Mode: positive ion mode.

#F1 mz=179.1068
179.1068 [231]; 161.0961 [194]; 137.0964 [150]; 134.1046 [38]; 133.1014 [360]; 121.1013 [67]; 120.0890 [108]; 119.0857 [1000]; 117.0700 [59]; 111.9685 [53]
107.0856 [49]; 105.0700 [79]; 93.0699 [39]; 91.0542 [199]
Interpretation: Composition C11H15O2+; not identified further. Estimated probability 1.00. Elutes at 2.7 min.
Peak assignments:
  91.0542 C7H7+
  105.0700 C8H9+
  107.0856 C8H11+
  117.0700 C9H9+
  119.0857 C9H11+
  121.1013 C9H13+
  133.1014 C10H13+
  137.0964 C9H13O+
  161.0961 C11H13O+
  179.1068 C11H15O2+ (precursor)

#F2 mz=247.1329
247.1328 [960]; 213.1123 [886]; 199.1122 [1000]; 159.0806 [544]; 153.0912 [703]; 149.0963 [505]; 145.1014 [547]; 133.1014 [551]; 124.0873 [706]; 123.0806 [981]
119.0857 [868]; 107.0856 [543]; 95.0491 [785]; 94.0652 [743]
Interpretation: Composition C15H19O3+; not identified further. Estimated probability 0.99. Elutes at 2.5 min.
Peak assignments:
  95.0491 C6H7O+
  107.0856 C8H11+
  119.0857 C9H11+
  123.0806 C8H11O+
  133.1014 C10H13+
  145.1014 C11H13+
  149.0963 C10H13O+
  153.0912 C9H13O2+
  159.0806 C11H11O+
  199.1122 C14H15O+
  247.1328 C15H19O3+ (precursor)

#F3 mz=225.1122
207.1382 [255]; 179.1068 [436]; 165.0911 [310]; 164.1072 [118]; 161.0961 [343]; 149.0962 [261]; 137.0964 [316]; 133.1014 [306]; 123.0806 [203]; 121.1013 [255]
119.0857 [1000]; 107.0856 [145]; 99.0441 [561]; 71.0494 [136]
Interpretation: Composition C12H17O4+; not identified further. Estimated probability 1.00. Elutes at 2.7 min.
Peak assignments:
  71.0494 C4H7O+
  99.0441 C5H7O2+
  107.0856 C8H11+
  119.0857 C9H11+
  121.1013 C9H13+
  123.0806 C8H11O+
  133.1014 C10H13+
  137.0964 C9H13O+
  149.0962 C10H13O+
  161.0961 C11H13O+
  165.0911 C10H13O2+
  179.1068 C11H15O2+

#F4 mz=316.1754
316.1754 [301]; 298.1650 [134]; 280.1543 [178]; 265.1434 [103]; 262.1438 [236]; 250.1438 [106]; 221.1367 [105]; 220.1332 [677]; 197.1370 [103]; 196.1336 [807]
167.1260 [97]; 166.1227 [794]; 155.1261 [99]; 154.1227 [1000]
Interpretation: C15H26NO6+; most likely C15H25NO6 as [M+H]+. No structure assigned. Estimated probability 0.83. Elutes at 2.4 min.
Peak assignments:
  154.1227 C9H16NO+
  166.1227 C10H16NO+
  196.1336 C11H18NO2+
  220.1332 C13H18NO2+
  250.1438 C14H20NO3+
  262.1438 C15H20NO3+
  280.1543 C15H22NO4+
  298.1650 C15H24NO5+
  316.1754 C15H26NO6+ (precursor)

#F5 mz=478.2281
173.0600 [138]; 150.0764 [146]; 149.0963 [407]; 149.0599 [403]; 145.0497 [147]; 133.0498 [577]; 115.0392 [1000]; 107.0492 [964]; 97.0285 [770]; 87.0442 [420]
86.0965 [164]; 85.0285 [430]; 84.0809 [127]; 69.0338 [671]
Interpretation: Composition C21H36NO11+; not identified further. Likely class: Fatty Acyls. Estimated probability 1.00. Elutes at 2.5 min.
Peak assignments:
  69.0338 C4H5O+
  85.0285 C4H5O2+
  87.0442 C4H7O2+
  97.0285 C5H5O2+
  107.0492 C7H7O+
  115.0392 C5H7O3+
  133.0498 C5H9O4+
  145.0497 C6H9O4+
  149.0599 C9H9O2+
  149.0963 C10H13O+
  150.0764 C5H12NO4+
  173.0600 C11H9O2+

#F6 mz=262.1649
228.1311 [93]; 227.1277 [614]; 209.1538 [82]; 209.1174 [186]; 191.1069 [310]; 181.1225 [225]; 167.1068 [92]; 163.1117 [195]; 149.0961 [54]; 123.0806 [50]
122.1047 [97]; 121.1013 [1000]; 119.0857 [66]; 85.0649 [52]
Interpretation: C12H24NO5+; most likely C12H20O5 as [M+NH4]+. No structure assigned. Estimated probability 0.99. Elutes at 2.6 min.
Peak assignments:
  85.0649 C5H9O+
  119.0857 C9H11+
  121.1013 C9H13+
  123.0806 C8H11O+
  149.0961 C10H13O+
  163.1117 C11H15O+
  167.1068 C10H15O2+
  181.1225 C11H17O2+
  191.1069 C12H15O2+
  209.1174 C12H17O3+
  227.1277 C12H19O4+

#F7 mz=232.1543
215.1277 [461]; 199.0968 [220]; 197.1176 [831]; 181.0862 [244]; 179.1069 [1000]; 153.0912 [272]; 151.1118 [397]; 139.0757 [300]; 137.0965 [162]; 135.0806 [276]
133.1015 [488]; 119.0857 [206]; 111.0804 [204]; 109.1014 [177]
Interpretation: Composition C11H22NO4+; not identified further. Estimated probability 1.00. Elutes at 2.4 min.
Peak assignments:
  109.1014 C8H13+
  111.0804 C7H11O+
  119.0857 C9H11+
  133.1015 C10H13+
  135.0806 C9H11O+
  137.0965 C9H13O+
  139.0757 C8H11O2+
  151.1118 C10H15O+
  153.0912 C9H13O2+
  179.1069 C11H15O2+
  197.1176 C11H17O3+
  215.1277 C11H19O4+

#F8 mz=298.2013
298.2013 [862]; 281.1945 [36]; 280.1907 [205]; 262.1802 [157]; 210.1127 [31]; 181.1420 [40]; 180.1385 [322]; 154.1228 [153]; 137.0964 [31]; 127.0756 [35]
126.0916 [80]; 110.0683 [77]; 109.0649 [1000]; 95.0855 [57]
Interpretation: Composition C16H28NO4+; not identified further. Estimated probability 1.00. Elutes at 2.6 min.
Peak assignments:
  95.0855 C7H11+
  109.0649 C7H9O+
  126.0916 C7H12NO+
  154.1228 C9H16NO+
  180.1385 C11H18NO+
  262.1802 C16H24NO2+
  280.1907 C16H26NO3+
  298.2013 C16H28NO4+ (precursor)

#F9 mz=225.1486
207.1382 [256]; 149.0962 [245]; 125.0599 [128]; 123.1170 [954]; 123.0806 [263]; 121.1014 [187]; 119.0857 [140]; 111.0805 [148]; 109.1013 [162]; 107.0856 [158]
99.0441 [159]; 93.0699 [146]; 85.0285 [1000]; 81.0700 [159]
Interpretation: Composition C13H21O3+; not identified further. Estimated probability 1.00. Elutes at 2.3 min.
Peak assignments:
  81.0700 C6H9+
  85.0285 C4H5O2+
  93.0699 C7H9+
  99.0441 C5H7O2+
  107.0856 C8H11+
  109.1013 C8H13+
  111.0805 C7H11O+
  119.0857 C9H11+
  121.1014 C9H13+
  123.0806 C8H11O+
  123.1170 C9H15+
  125.0599 C7H9O2+
  149.0962 C10H13O+
  207.1382 C13H19O2+

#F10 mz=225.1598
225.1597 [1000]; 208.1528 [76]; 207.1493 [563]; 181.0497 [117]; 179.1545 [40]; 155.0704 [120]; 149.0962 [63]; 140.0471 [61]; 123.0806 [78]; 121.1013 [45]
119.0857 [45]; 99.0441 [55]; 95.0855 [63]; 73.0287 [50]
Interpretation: C12H21N2O2+; most likely C12H20N2O2 as [M+H]+. No structure assigned. Estimated probability 0.96. Elutes at 2.4 min.
Peak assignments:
  73.0287 C3H5O2+
  95.0855 C7H11+
  99.0441 C5H7O2+
  119.0857 C9H11+
  121.1013 C9H13+
  123.0806 C8H11O+
  149.0962 C10H13O+
  179.1545 C11H19N2+
  207.1493 C12H19N2O+
  225.1597 C12H21N2O2+ (precursor)

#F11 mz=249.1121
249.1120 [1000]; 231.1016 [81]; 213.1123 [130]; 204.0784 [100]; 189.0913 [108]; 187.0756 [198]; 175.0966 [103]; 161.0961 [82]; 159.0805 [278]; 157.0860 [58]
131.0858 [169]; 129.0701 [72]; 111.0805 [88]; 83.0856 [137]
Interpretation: Composition C14H17O4+; not identified further. Possibly formed in the source. Estimated probability 1.00. Elutes at 2.6 min.
Peak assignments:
  83.0856 C6H11+
  111.0805 C7H11O+
  129.0701 C10H9+
  131.0858 C10H11+
  157.0860 C8H13O3+
  159.0805 C11H11O+
  161.0961 C11H13O+
  187.0756 C12H11O2+
  189.0913 C12H13O2+
  204.0784 C12H12O3+•
  231.1016 C14H15O3+
  249.1120 C14H17O4+ (precursor)

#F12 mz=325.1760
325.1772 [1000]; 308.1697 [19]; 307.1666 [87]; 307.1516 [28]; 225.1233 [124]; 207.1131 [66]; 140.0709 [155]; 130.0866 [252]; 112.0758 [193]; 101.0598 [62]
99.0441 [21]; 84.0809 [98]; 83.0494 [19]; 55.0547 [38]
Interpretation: Tentative composition C16H25N2O5+. Estimated probability 0.56. Elutes at 2.4 min.
Peak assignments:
  55.0547 C4H7+
  83.0494 C5H7O+
  84.0809 C5H10N+
  99.0441 C5H7O2+
  101.0598 C5H9O2+
  112.0758 C6H10NO+
  130.0866 C6H12NO2+
  140.0709 C7H10NO2+
  207.1131 C11H15N2O2+
  225.1233 C11H17N2O3+
  307.1666 C16H23N2O4+
  325.1772 C16H25N2O5+ (precursor)

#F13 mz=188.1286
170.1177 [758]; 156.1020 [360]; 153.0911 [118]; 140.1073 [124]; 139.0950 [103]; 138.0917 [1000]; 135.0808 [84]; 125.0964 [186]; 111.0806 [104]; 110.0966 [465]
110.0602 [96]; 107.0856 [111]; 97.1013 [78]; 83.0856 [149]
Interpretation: C9H18NO3+; most likely C9H17NO3 as [M+H]+. No structure assigned. Estimated probability 0.96. Elutes at 2.5 min.
Peak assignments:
  83.0856 C6H11+
  97.1013 C7H13+
  107.0856 C8H11+
  110.0602 C6H8NO+
  110.0966 C7H12N+
  111.0806 C7H11O+
  125.0964 C8H13O+
  135.0808 C9H11O+
  138.0917 C8H12NO+
  140.1073 C8H14NO+
  153.0911 C9H13O2+
  156.1020 C8H14NO2+
  170.1177 C9H16NO2+

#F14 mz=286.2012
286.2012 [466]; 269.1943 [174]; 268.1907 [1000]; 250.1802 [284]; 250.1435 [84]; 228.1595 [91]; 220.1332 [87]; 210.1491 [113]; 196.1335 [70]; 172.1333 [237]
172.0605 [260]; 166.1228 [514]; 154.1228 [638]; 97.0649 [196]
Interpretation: Composition C15H28NO4+; not identified further. Estimated probability 0.99. Elutes at 2.5 min.
Peak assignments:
  97.0649 C6H9O+
  154.1228 C9H16NO+
  166.1228 C10H16NO+
  172.0605 C7H10NO4+
  172.1333 C9H18NO2+
  196.1335 C11H18NO2+
  210.1491 C12H20NO2+
  220.1332 C13H18NO2+
  228.1595 C12H22NO3+
  250.1802 C15H24NO2+
  268.1907 C15H26NO3+
  286.2012 C15H28NO4+ (precursor)

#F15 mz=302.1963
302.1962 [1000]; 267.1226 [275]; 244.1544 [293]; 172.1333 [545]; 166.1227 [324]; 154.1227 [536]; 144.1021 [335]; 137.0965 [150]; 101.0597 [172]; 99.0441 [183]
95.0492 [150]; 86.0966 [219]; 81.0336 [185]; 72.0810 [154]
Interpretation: Composition C15H28NO5+; not identified further. Estimated probability 0.91. Elutes at 2.4 min.
Peak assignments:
  72.0810 C4H10N+
  81.0336 C5H5O+
  86.0966 C5H12N+
  95.0492 C6H7O+
  99.0441 C5H7O2+
  101.0597 C5H9O2+
  137.0965 C9H13O+
  144.1021 C7H14NO2+
  154.1227 C9H16NO+
  166.1227 C10H16NO+
  172.1333 C9H18NO2+
  244.1544 C12H22NO4+
  302.1962 C15H28NO5+ (precursor)
Ranked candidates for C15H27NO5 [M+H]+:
  CC(CCC=CC(=O)N(C)C)OC1OC(C)C(O)CC1O: 0.14
  CCNC(=O)C=CCCC(C)OC1OC(C)C(O)CC1O: 0.11
  none of these: 0.75

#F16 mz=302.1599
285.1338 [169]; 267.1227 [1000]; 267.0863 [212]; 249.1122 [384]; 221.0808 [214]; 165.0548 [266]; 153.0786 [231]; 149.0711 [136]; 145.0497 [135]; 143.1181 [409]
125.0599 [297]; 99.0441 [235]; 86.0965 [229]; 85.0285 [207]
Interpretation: Composition C14H24NO6+; not identified further. Estimated probability 0.99. Elutes at 2.6 min.
Peak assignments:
  85.0285 C4H5O2+
  99.0441 C5H7O2+
  125.0599 C7H9O2+
  145.0497 C6H9O4+
  153.0786 C8H11NO2+•
  165.0548 C9H9O3+
  221.0808 C12H13O4+
  249.1122 C14H17O4+
  267.1227 C14H19O5+
  285.1338 C14H21O6+

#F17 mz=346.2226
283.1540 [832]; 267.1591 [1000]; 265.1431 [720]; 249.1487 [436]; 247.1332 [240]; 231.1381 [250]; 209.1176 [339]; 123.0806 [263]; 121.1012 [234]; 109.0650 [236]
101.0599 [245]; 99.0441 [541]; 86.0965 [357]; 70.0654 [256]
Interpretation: Tentative composition C17H32NO6+. Estimated probability 0.72. Elutes at 2.4 min.
Peak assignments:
  99.0441 C5H7O2+
  101.0599 C5H9O2+
  109.0650 C7H9O+
  121.1012 C9H13+
  123.0806 C8H11O+
  231.1381 C15H19O2+
  247.1332 C15H19O3+
  249.1487 C15H21O3+
  265.1431 C15H21O4+
  267.1591 C15H23O4+
  283.1540 C15H23O5+

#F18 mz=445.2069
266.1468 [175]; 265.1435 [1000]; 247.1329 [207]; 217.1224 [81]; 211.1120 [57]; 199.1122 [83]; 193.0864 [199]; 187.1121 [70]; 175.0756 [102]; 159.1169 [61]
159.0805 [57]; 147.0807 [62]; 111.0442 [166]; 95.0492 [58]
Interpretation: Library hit: CC(C=CC1(O)C2(C)COC1(C)CC(OC1OC(CO)C(O)C(O)C1O)C2)=CC(=O)O; C21H32O10; [M+H]+. Isomers are not excluded. Class: Prenol lipids. Elutes at 2.5 min.
Peak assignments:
  95.0492 C6H7O+
  111.0442 C6H7O2+
  147.0807 C10H11O+
  159.0805 C11H11O+
  159.1169 C12H15+
  175.0756 C11H11O2+
  187.1121 C13H15O+
  193.0864 C11H13O3+
  199.1122 C14H15O+
  211.1120 C15H15O+
  217.1224 C14H17O2+
  247.1329 C15H19O3+
  265.1435 C15H21O4+

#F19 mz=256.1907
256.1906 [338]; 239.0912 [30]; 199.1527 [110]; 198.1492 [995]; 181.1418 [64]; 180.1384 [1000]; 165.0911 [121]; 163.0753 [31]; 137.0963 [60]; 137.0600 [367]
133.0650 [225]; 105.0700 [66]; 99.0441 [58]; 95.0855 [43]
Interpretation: C14H26NO3+; most likely C14H25NO3 as [M+H]+. No structure assigned. Estimated probability 0.92. Elutes at 2.4 min.
Peak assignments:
  95.0855 C7H11+
  99.0441 C5H7O2+
  105.0700 C8H9+
  133.0650 C9H9O+
  137.0600 C8H9O2+
  137.0963 C9H13O+
  180.1384 C11H18NO+
  198.1492 C11H20NO2+
  256.1906 C14H26NO3+ (precursor)
Ranked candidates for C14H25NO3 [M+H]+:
  CC(=O)CC(C)NCC1(CC(=O)O)CCCCC1 (in silico): 0.19
  none of these: 0.81

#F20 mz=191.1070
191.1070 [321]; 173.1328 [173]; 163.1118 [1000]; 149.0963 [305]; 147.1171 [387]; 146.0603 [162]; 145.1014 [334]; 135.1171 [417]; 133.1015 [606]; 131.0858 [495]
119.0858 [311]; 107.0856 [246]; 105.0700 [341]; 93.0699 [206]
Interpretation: Composition C12H15O2+; not identified further. Estimated probability 1.00. Elutes at 2.6 min.
Peak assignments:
  93.0699 C7H9+
  105.0700 C8H9+
  107.0856 C8H11+
  119.0858 C9H11+
  131.0858 C10H11+
  133.1015 C10H13+
  135.1171 C10H15+
  145.1014 C11H13+
  147.1171 C11H15+
  149.0963 C10H13O+
  163.1118 C11H15O+
  191.1070 C12H15O2+ (precursor)

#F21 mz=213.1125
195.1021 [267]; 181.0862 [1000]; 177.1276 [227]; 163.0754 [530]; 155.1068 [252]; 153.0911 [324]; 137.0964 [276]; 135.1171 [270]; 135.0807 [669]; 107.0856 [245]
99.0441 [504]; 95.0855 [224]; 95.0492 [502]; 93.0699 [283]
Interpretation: Composition C11H17O4+; not identified further. Estimated probability 1.00. Elutes at 2.6 min.
Peak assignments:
  93.0699 C7H9+
  95.0492 C6H7O+
  95.0855 C7H11+
  99.0441 C5H7O2+
  107.0856 C8H11+
  135.0807 C9H11O+
  135.1171 C10H15+
  137.0964 C9H13O+
  153.0911 C9H13O2+
  155.1068 C9H15O2+
  163.0754 C10H11O2+
  181.0862 C10H13O3+
  195.1021 C11H15O3+

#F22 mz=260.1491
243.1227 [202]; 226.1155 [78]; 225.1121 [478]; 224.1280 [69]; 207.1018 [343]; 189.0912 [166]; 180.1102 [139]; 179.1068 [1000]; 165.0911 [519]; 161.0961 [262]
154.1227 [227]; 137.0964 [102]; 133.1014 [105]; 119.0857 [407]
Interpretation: Composition C12H22NO5+; not identified further. Estimated probability 1.00. Elutes at 2.7 min.
Peak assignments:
  119.0857 C9H11+
  133.1014 C10H13+
  137.0964 C9H13O+
  154.1227 C9H16NO+
  161.0961 C11H13O+
  165.0911 C10H13O2+
  179.1068 C11H15O2+
  189.0912 C12H13O2+
  207.1018 C12H15O3+
  224.1280 C12H18NO3+
  225.1121 C12H17O4+
  243.1227 C12H19O5+

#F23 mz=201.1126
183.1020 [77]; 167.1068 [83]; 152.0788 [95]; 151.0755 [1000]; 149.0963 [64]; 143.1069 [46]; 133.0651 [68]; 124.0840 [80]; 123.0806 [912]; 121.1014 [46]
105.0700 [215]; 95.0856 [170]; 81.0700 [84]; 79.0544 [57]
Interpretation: Composition C10H17O4+; not identified further. Estimated probability 1.00. Elutes at 2.6 min.
Peak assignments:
  79.0544 C6H7+
  81.0700 C6H9+
  95.0856 C7H11+
  105.0700 C8H9+
  121.1014 C9H13+
  123.0806 C8H11O+
  133.0651 C9H9O+
  143.1069 C8H15O2+
  151.0755 C9H11O2+
  183.1020 C10H15O3+

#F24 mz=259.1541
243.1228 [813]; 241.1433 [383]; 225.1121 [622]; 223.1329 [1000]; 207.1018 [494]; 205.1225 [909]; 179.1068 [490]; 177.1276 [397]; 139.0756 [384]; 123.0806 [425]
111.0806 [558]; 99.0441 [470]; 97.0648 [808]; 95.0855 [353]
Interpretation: Composition C13H23O5+; not identified further. Estimated probability 0.99. Elutes at 2.5 min.
Peak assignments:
  95.0855 C7H11+
  97.0648 C6H9O+
  99.0441 C5H7O2+
  111.0806 C7H11O+
  123.0806 C8H11O+
  139.0756 C8H11O2+
  177.1276 C12H17O+
  179.1068 C11H15O2+
  205.1225 C13H17O2+
  207.1018 C12H15O3+
  223.1329 C13H19O3+
  225.1121 C12H17O4+
  241.1433 C13H21O4+
  243.1228 C12H19O5+

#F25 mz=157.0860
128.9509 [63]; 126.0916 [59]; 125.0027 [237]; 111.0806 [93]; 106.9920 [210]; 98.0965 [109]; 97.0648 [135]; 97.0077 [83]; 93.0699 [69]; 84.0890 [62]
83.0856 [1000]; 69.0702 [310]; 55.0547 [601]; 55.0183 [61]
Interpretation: Composition C8H13O3+; not identified further. Estimated probability 1.00. Elutes at 2.6 min.
Peak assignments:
  55.0183 C3H3O+
  55.0547 C4H7+
  69.0702 C5H9+
  83.0856 C6H11+
  93.0699 C7H9+
  97.0648 C6H9O+
  111.0806 C7H11O+

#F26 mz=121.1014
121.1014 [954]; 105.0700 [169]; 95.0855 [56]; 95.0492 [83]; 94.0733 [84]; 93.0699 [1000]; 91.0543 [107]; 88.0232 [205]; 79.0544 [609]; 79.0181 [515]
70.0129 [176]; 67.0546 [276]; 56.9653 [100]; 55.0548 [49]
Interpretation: Composition C9H13+; not identified further. Estimated probability 0.93. Elutes at 2.6 min.
Peak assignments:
  55.0548 C4H7+
  67.0546 C5H7+
  79.0544 C6H7+
  91.0543 C7H7+
  93.0699 C7H9+
  95.0855 C7H11+
  105.0700 C8H9+
  121.1014 C9H13+ (precursor)
Ranked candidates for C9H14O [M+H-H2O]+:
  cyclonona-2,6-dien-1-ol, OC1C=CCCC=CCC1: 0.06
  2-methylocta-3,5,7-trien-2-ol, C=CC=CC=CC(C)(C)O: 0.05
  none of these: 0.89

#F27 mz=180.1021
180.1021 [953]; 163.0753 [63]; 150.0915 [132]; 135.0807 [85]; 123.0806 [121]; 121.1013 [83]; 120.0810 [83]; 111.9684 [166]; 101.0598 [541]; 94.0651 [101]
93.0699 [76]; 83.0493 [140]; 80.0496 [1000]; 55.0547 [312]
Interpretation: Composition C10H14NO2+; not identified further. Estimated probability 0.99. Elutes at 2.3 min.
Peak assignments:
  55.0547 C4H7+
  80.0496 C5H6N+
  83.0493 C5H7O+
  93.0699 C7H9+
  94.0651 C6H8N+
  101.0598 C5H9O2+
  120.0810 C8H10N+
  121.1013 C9H13+
  123.0806 C8H11O+
  135.0807 C9H11O+
  150.0915 C9H12NO+
  163.0753 C10H11O2+
  180.1021 C10H14NO2+ (precursor)
Ranked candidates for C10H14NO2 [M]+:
  carboxybutylpyridinium, O=C(O)CCCC[n+]1ccccc1: 0.16
  none of these: 0.84

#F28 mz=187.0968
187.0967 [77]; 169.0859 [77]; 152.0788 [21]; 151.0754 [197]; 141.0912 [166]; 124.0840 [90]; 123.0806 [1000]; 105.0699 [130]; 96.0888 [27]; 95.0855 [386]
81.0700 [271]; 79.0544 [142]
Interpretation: Composition C9H15O4+; not identified further. Estimated probability 1.00. Elutes at 2.4 min.
Peak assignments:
  79.0544 C6H7+
  81.0700 C6H9+
  95.0855 C7H11+
  105.0699 C8H9+
  123.0806 C8H11O+
  141.0912 C8H13O2+
  151.0754 C9H11O2+
  169.0859 C9H13O3+
  187.0967 C9H15O4+ (precursor)

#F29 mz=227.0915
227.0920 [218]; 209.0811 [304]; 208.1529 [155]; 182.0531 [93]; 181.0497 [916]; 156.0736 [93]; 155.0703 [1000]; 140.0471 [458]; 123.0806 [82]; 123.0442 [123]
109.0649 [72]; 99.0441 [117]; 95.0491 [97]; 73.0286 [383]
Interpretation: C11H15O5+; most likely C11H14O5 as [M+H]+. No structure assigned. Likely class: Organooxygen compounds. Estimated probability 1.00. Elutes at 2.4 min.
Peak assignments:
  73.0286 C3H5O2+
  95.0491 C6H7O+
  99.0441 C5H7O2+
  109.0649 C7H9O+
  123.0442 C7H7O2+
  123.0806 C8H11O+
  140.0471 C7H8O3+•
  155.0703 C8H11O3+
  181.0497 C9H9O4+
  209.0811 C11H13O4+
  227.0920 C11H15O5+ (precursor)
Ranked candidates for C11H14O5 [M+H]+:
  COc1cc(C(=O)CCO)cc(OC)c1O: 0.44
  COc1cc(C(=O)CCO)cc(CO)c1O: 0.03
  none of these: 0.53

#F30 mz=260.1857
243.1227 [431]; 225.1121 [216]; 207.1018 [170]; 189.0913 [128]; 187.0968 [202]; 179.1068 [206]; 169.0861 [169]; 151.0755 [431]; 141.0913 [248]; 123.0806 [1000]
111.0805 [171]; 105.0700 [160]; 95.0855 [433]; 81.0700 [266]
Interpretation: C13H26NO4+; most likely C13H22O4 as [M+NH4]+. No structure assigned. Estimated probability 0.97. Elutes at 2.4 min.
Peak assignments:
  81.0700 C6H9+
  95.0855 C7H11+
  105.0700 C8H9+
  111.0805 C7H11O+
  123.0806 C8H11O+
  141.0913 C8H13O2+
  179.1068 C11H15O2+
  187.0968 C9H15O4+

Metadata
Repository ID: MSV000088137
